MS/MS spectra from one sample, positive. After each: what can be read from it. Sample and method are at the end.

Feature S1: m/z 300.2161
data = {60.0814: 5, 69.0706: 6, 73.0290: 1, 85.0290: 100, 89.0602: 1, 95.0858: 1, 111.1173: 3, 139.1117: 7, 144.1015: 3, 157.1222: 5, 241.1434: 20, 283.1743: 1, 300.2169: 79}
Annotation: Level 3: CAR 9:1 | C16H29NO4 | [M+H]+. It comes off at 3.1 min.
Peak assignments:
  m/z 60.0814 C3H10N+
  m/z 69.0706 C5H9+
  m/z 85.0290 C4H5O2+
  m/z 139.1117 C9H15O+
  m/z 157.1222 C9H17O2+
  m/z 241.1434 C13H21O4+ (loss of C3H9N)
  m/z 300.2169 C16H30NO4+ (precursor)

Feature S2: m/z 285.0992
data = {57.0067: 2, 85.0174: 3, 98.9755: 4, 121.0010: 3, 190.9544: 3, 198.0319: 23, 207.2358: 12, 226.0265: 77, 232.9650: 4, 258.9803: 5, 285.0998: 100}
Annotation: The ion is C14H18KN2O2+. This ion alone may not settle the call. It comes off at 3.2 min.
Peak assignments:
  m/z 198.0319 C10H9KNO+ (loss of C4H9NO)
  m/z 226.0265 C11H9KNO2+ (loss of C3H9N)
  m/z 285.0998 C14H18KN2O2+ (precursor)

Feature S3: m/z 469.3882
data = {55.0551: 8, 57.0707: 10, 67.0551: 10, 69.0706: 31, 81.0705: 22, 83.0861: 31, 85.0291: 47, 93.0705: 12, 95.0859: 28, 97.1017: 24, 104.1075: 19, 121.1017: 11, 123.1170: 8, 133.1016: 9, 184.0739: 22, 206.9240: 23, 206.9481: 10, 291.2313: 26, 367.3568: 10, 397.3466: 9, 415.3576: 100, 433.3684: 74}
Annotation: Best formula C28H52O5 as [M+H]+; not identified further. It comes off at 3.4 min.
Peak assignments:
  m/z 55.0551 C4H7+
  m/z 57.0707 C4H9+
  m/z 67.0551 C5H7+
  m/z 69.0706 C5H9+
  m/z 81.0705 C6H9+
  m/z 83.0861 C6H11+
  m/z 85.0291 C4H5O2+
  m/z 93.0705 C7H9+
  m/z 95.0859 C7H11+
  m/z 97.1017 C7H13+
  m/z 121.1017 C9H13+
  m/z 123.1170 C9H15+
  m/z 133.1016 C10H13+
  m/z 184.0739 C9H12O4+•
  m/z 367.3568 C24H47O2+
  m/z 397.3466 C28H45O+ (loss of H8O4)
  m/z 415.3576 C28H47O2+ (loss of 3 H2O)
  m/z 433.3684 C28H49O3+ (loss of 2 H2O)

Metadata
Species: Homo sapiens
Acquired on: Q-Exactive HF
Study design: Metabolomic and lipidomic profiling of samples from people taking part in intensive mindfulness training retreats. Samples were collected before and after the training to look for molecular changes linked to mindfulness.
Sample: time: before training; treatment: before mindfulness training (control)
Study: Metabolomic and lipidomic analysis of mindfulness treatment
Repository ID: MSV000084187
